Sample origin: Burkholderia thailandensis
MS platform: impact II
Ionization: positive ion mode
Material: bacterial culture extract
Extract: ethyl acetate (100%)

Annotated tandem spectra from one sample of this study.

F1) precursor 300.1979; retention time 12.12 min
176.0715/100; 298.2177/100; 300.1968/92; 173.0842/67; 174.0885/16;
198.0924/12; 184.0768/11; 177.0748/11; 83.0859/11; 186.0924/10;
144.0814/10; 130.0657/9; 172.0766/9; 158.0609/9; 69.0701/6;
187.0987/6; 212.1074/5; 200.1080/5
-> Likely formula C19H25NO2 ([M+H]+, ion C19H26NO2+). Class: Quinolines and derivatives. Confidence 0.98.
Ranked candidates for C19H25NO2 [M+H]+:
- 1-hydroxy-3-methyl-2-[(E)-non-2-enyl]quinolin-4-one, CCCCCCC=CCc1c(C)c(=O)c2ccccc2n1O: 48%
- not listed: 52%
Assigned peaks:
- m/z 300.1968 C19H26NO2+ (precursor)
- m/z 212.1074 C14H14NO+ (C5H12O lost)
- m/z 200.1080 C13H14NO+
- m/z 198.0924 C13H12NO+
- m/z 186.0924 C12H12NO+
- m/z 184.0768 C12H10NO+
- m/z 176.0715 C10H10NO2+
- m/z 173.0842 C11H11NO+•
- m/z 172.0766 C11H10NO+
- m/z 158.0609 C10H8NO+
- m/z 144.0814 C10H10N+
- m/z 130.0657 C9H8N+
- m/z 83.0859 C6H11+
- m/z 69.0701 C5H9+

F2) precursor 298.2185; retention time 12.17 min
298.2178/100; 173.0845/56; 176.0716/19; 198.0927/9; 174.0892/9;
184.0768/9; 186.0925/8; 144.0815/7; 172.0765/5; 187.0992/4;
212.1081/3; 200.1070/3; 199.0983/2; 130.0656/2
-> Likely formula C20H27NO ([M+H]+, ion C20H28NO+). Class: Quinolines and derivatives. Confidence 0.96.
Ranked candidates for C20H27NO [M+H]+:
- 2-dec-2-enyl-3-methyl-1H-quinolin-4-one, CCCCCCCC=CCc1[nH]c2ccccc2c(=O)c1C (in silico): 8%
- 3-ethyl-2-non-2-enyl-1H-quinolin-4-one, CCCCCCC=CCc1[nH]c2ccccc2c(=O)c1CC: 7%
- 1,3-dimethyl-2-[(E)-non-2-enyl]quinolin-4-one, CCCCCCC=CCc1c(C)c(=O)c2ccccc2n1C: 4%
- not listed: 81%
Assigned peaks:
- m/z 298.2178 C20H28NO+ (precursor)
- m/z 212.1081 C14H14NO+ (C6H14 lost)
- m/z 200.1070 C13H14NO+ (C7H14 lost)
- m/z 198.0927 C13H12NO+
- m/z 186.0925 C12H12NO+
- m/z 184.0768 C12H10NO+
- m/z 173.0845 C11H11NO+•
- m/z 172.0765 C11H10NO+
- m/z 144.0815 C10H10N+
- m/z 130.0656 C9H8N+

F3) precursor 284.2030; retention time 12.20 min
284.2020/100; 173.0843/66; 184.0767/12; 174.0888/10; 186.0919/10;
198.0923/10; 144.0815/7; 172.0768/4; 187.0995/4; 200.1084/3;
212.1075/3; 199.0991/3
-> Likely formula C19H25NO ([M+H]+, ion C19H26NO+). Class: Quinolines and derivatives. Confidence 0.99.
Ranked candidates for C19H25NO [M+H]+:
- 3-methyl-2-[(E)-non-2-enyl]-1H-quinolin-4-one, CCCCCCC=CCc1[nH]c2ccccc2c(=O)c1C: 30%
- 2-methyl-3-[(Z)-non-2-enyl]-1H-quinolin-4-one, CCCCCCC=CCc1c(C)[nH]c2ccccc2c1=O: 6%
- not listed: 64%
Assigned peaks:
- m/z 284.2020 C19H26NO+ (precursor)
- m/z 212.1075 C14H14NO+ (C5H12 lost)
- m/z 200.1084 C13H14NO+ (C6H12 lost)
- m/z 198.0923 C13H12NO+ (C6H14 lost)
- m/z 186.0919 C12H12NO+ (C7H14 lost)
- m/z 184.0767 C12H10NO+
- m/z 173.0843 C11H11NO+•
- m/z 172.0768 C11H10NO+
- m/z 144.0815 C10H10N+

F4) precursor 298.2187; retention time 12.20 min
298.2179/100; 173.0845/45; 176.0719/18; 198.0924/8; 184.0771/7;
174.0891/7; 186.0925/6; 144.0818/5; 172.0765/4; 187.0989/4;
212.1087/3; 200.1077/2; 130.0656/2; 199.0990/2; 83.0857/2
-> Likely formula C20H27NO ([M+H]+, ion C20H28NO+). Class: Quinolines and derivatives. Confidence 0.95.
Ranked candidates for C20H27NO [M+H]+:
- 2-dec-2-enyl-3-methyl-1H-quinolin-4-one, CCCCCCCC=CCc1[nH]c2ccccc2c(=O)c1C (in silico): 8%
- 3-ethyl-2-non-2-enyl-1H-quinolin-4-one, CCCCCCC=CCc1[nH]c2ccccc2c(=O)c1CC: 7%
- 1,3-dimethyl-2-[(E)-non-2-enyl]quinolin-4-one, CCCCCCC=CCc1c(C)c(=O)c2ccccc2n1C: 4%
- not listed: 81%
Assigned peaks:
- m/z 298.2179 C20H28NO+ (precursor)
- m/z 200.1077 C13H14NO+ (C7H14 lost)
- m/z 198.0924 C13H12NO+
- m/z 186.0925 C12H12NO+
- m/z 184.0771 C12H10NO+
- m/z 173.0845 C11H11NO+•
- m/z 172.0765 C11H10NO+
- m/z 144.0818 C10H10N+
- m/z 130.0656 C9H8N+
- m/z 83.0857 C6H11+

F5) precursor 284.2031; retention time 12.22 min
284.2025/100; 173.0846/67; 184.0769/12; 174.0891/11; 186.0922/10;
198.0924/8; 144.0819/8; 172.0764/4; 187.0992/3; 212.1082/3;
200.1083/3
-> Likely formula C19H25NO ([M+H]+, ion C19H26NO+). Class: Quinolines and derivatives. Confidence 0.99.
Ranked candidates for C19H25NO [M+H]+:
- 3-methyl-2-[(E)-non-2-enyl]-1H-quinolin-4-one, CCCCCCC=CCc1[nH]c2ccccc2c(=O)c1C: 30%
- 2-methyl-3-[(Z)-non-2-enyl]-1H-quinolin-4-one, CCCCCCC=CCc1c(C)[nH]c2ccccc2c1=O: 6%
- not listed: 64%
Assigned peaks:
- m/z 284.2025 C19H26NO+ (precursor)
- m/z 212.1082 C14H14NO+ (C5H12 lost)
- m/z 200.1083 C13H14NO+ (C6H12 lost)
- m/z 198.0924 C13H12NO+ (C6H14 lost)
- m/z 186.0922 C12H12NO+ (C7H14 lost)
- m/z 184.0769 C12H10NO+
- m/z 173.0846 C11H11NO+•
- m/z 172.0764 C11H10NO+
- m/z 144.0819 C10H10N+

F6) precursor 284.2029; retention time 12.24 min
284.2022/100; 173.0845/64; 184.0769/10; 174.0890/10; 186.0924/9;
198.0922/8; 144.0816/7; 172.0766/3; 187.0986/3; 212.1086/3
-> Likely formula C19H25NO ([M+H]+, ion C19H26NO+). Class: Quinolines and derivatives. Confidence 0.99.
Ranked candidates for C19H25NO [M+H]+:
- 3-methyl-2-[(E)-non-2-enyl]-1H-quinolin-4-one, CCCCCCC=CCc1[nH]c2ccccc2c(=O)c1C: 30%
- 2-methyl-3-[(Z)-non-2-enyl]-1H-quinolin-4-one, CCCCCCC=CCc1c(C)[nH]c2ccccc2c1=O: 6%
- not listed: 64%
Assigned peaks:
- m/z 284.2022 C19H26NO+ (precursor)
- m/z 198.0922 C13H12NO+ (C6H14 lost)
- m/z 186.0924 C12H12NO+ (C7H14 lost)
- m/z 184.0769 C12H10NO+
- m/z 173.0845 C11H11NO+•
- m/z 172.0766 C11H10NO+
- m/z 144.0816 C10H10N+

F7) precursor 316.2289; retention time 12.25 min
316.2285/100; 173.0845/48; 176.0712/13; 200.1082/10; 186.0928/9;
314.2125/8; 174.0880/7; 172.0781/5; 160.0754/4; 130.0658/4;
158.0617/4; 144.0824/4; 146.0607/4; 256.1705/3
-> Level 3: related to the [M+H]+ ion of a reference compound, CCCCCCCCCc1c(C)c(O)c2ccccc2[n+]1[O-], with +CH2 (+14.0157 Da). That gives C20H29NO2 ([M+H]+). Most simply one more CH2 (methylated form or homolog), position undetermined. The link is tentative.
Assigned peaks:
- m/z 316.2285 C20H30NO2+ (precursor)
- m/z 256.1705 C17H22NO+ (C3H8O lost)
- m/z 200.1082 C13H14NO+
- m/z 186.0928 C12H12NO+
- m/z 176.0712 C10H10NO2+
- m/z 173.0845 C11H11NO+•
- m/z 160.0754 C10H10NO+
- m/z 130.0658 C9H8N+

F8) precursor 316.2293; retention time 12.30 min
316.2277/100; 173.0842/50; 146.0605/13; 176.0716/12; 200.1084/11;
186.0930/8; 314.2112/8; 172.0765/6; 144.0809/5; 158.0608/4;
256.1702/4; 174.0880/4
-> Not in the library, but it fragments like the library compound (CCCCCCCCCc1c(C)c(O)c2ccccc2[n+]1[O-]) offset by +14.0157 = +CH2. So [M+H]+ of C20H29NO2. Reads as one more CH2 (methylated form or homolog). Treat the relationship as a lead only.
Assigned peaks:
- m/z 316.2277 C20H30NO2+ (precursor)
- m/z 256.1702 C17H22NO+ (C3H8O lost)
- m/z 200.1084 C13H14NO+
- m/z 176.0716 C10H10NO2+
- m/z 173.0842 C11H11NO+•
- m/z 172.0765 C11H10NO+
- m/z 158.0608 C10H8NO+
- m/z 144.0809 C10H10N+

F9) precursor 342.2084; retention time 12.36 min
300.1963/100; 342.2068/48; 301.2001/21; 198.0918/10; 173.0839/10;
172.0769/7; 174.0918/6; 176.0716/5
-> The ion is C21H28NO3+. Class: Quinolines and derivatives. Confidence 0.94.
Assigned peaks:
- m/z 342.2068 C21H28NO3+ (precursor)
- m/z 300.1963 C19H26NO2+ (C2H2O lost)
- m/z 198.0918 C13H12NO+
- m/z 176.0716 C10H10NO2+
- m/z 174.0918 C11H12NO+
- m/z 172.0769 C11H10NO+

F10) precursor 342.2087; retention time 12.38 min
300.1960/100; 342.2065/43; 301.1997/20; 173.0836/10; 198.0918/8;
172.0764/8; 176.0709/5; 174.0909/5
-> The ion is C21H28NO3+. Class: Quinolines and derivatives. Confidence 0.94.
Assigned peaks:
- m/z 342.2065 C21H28NO3+ (precursor)
- m/z 300.1960 C19H26NO2+ (C2H2O lost)
- m/z 198.0918 C13H12NO+
- m/z 176.0709 C10H10NO2+
- m/z 174.0909 C11H12NO+
- m/z 173.0836 C11H11NO+•
- m/z 172.0764 C11H10NO+

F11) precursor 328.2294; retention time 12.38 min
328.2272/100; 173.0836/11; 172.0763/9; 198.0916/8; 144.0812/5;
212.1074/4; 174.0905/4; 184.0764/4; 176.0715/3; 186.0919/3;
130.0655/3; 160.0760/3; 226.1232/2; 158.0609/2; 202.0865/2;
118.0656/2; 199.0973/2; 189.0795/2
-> Level 4: C21H29NO2 | [M+H]+.
Assigned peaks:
- m/z 328.2272 C21H30NO2+ (precursor)
- m/z 226.1232 C15H16NO+
- m/z 212.1074 C14H14NO+
- m/z 202.0865 C12H12NO2+
- m/z 198.0916 C13H12NO+
- m/z 189.0795 C11H11NO2+•
- m/z 186.0919 C12H12NO+
- m/z 184.0764 C12H10NO+
- m/z 176.0715 C10H10NO2+
- m/z 173.0836 C11H11NO+•
- m/z 172.0763 C11H10NO+
- m/z 160.0760 C10H10NO+
- m/z 158.0609 C10H8NO+
- m/z 144.0812 C10H10N+
- m/z 130.0655 C9H8N+
- m/z 118.0656 C8H8N+

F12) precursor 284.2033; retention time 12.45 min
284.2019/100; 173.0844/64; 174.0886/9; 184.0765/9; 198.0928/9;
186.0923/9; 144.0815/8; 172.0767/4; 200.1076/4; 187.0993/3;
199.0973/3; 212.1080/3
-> Likely formula C19H25NO ([M+H]+, ion C19H26NO+). Class: Quinolines and derivatives. Confidence 0.99.
Ranked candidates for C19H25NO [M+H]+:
- 3-methyl-2-[(E)-non-2-enyl]-1H-quinolin-4-one, CCCCCCC=CCc1[nH]c2ccccc2c(=O)c1C: 30%
- 2-methyl-3-[(Z)-non-2-enyl]-1H-quinolin-4-one, CCCCCCC=CCc1c(C)[nH]c2ccccc2c1=O: 6%
- not listed: 64%
Assigned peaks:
- m/z 284.2019 C19H26NO+ (precursor)
- m/z 212.1080 C14H14NO+ (C5H12 lost)
- m/z 200.1076 C13H14NO+ (C6H12 lost)
- m/z 186.0923 C12H12NO+ (C7H14 lost)
- m/z 184.0765 C12H10NO+
- m/z 173.0844 C11H11NO+•
- m/z 172.0767 C11H10NO+
- m/z 144.0815 C10H10N+
